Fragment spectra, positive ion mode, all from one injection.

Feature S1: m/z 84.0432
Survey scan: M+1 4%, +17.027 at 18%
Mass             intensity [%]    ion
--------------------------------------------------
41.0383          20               C3H5+
42.0334          3
42.0415          2
53.0012          1
54.0326          1
55.0170          5                C3H3O+
56.0488          100              C3H6N+
57.0452          1
57.0538          2
66.0330          1
84.0435          4                C4H6NO+ precursor
-> The ion is C4H6NO+. May be an in-source fragment. It comes off at 415 s. Energy setting: 20.

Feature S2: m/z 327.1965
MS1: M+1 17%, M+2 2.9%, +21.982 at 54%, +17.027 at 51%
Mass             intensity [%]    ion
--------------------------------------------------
41.0382          4                C3H5+
43.0173          12               C2H3O+
44.0495          3
45.0329          100              C2H5O+
46.0362          3
57.0325          3
59.0483          7                C3H7O+
60.0797          4
73.0275          3
85.0263          5                C4H5O2+
89.0599          6                C4H9O2+
103.0367         4
110.0579         7
141.0149         3
150.0519         6
152.0676         12
207.1215         3
265.1245         4
-> Likely formula C14H30O8 ([M+H]+, ion C14H31O8+). It comes off at 384 s. Energy setting: 20.
Possible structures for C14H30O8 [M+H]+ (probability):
  heptaethylene glycol, OCCOCCOCCOCCOCCOCCOCCO (30%)
  not listed (70%)

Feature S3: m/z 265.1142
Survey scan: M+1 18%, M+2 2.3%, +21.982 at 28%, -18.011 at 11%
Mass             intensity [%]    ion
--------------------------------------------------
41.0377          1
56.0484          6                C3H6N+
83.0593          15               C4H7N2+
84.0432          85               C4H6NO+
85.0461          3
91.0529          49               C7H7+ benzyl/tropylium
92.0562          5
101.0698         6                C4H9N2O+
102.0537         2
129.0636         14               C5H9N2O2+
130.0479         100              C5H8NO3+ from *C(CCC(N)=O)C(=O)O
131.0511         10
131.0665         1
136.0741         25               C8H10NO+ from *NC(=O)Cc1ccccc1
137.0775         2
147.0742         20               C5H11N2O3+ from *NC(CCC(N)=O)C(=O)O
-> Best structure, with high confidence: Phenylacetylglutamine, NC(=O)CCC(NC(=O)Cc1ccccc1)C(=O)O (C13H16N2O4, [M+H]+). It comes off at 412 s. Energy setting: 20.
Possible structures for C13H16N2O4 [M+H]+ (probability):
  Phenylacetylglutamine, NC(=O)CCC(NC(=O)Cc1ccccc1)C(=O)O (91%)
  not listed (9%)

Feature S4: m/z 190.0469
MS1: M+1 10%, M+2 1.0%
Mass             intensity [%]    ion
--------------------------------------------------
51.0223          7                C4H3+
63.0216          6                C5H3+
67.0462          2
75.0260          2
77.0376          2
89.0371          21               C7H5+
90.0412          4
108.0142         3
116.0482         16               C8H6N+
117.0498         5
129.0440         4
144.0420         38               C9H6NO+
145.0468         4
147.0586         3
162.0531         100              C9H8NO2+
163.0554         5
180.1027         2
190.0471         16               C10H8NO3+ precursor
-> The ion is C10H8NO3+. It comes off at 391 s. Energy setting: 20.

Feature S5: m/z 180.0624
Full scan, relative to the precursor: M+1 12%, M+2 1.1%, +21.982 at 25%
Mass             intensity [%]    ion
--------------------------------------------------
51.0222          4
53.0376          100              C4H5+
54.0411          4
55.0169          4
77.0371          13               C6H5+
105.0317         57               C7H5O+
106.0348         7
-> The ion is C9H10NO3+. It comes off at 423 s. Energy setting: 20.

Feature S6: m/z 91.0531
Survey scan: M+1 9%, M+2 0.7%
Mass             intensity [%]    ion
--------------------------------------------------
41.0383          11               C3H5+
42.0089          3
43.9897          2
50.0139          7
51.0220          9                C4H3+
53.0010          3
62.0136          4
63.0238          1
65.0376          100              C5H5+
91.0549          4                C7H7+ precursor
-> The ion is C7H7+. It comes off at 415 s. Energy setting: 20.

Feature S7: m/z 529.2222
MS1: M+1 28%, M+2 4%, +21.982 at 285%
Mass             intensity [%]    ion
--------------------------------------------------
56.0486          2
83.0593          4
84.0431          17               C4H6NO+
85.0462          1
91.0524          8                C7H7+
101.0688         2
129.0636         13               C5H9N2O2+
130.0478         100
131.0512         5
136.0733         15
137.0769         2
147.0741         12               C5H11N2O3+
219.1096         2
247.1041         9
248.0878         16
249.0912         2
265.1145         67
266.1175         16
-> The ion is C26H33N4O8+. Likely class: Carboxylic acids and derivatives. It comes off at 415 s. Energy setting: 20.

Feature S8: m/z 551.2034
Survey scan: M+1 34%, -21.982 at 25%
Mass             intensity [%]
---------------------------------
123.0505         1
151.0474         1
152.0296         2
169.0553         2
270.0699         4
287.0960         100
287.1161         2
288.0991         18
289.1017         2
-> The ion is C26H32N4NaO8+. Likely class: Carboxylic acids and derivatives. It comes off at 414 s. Energy setting: 20.

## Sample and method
Source: Homo sapiens
Instrument: Bruker TIMS tof MS
This injection: extract: FASP filtrate; material: urine; sample source: Urine; chromatography: Reversed phase; Bruker Intensity Solo 1.8 C18-2 (2.1 × 100 mm 1.8 μm 90 Å); factor: Metabolite peak Area
Dataset: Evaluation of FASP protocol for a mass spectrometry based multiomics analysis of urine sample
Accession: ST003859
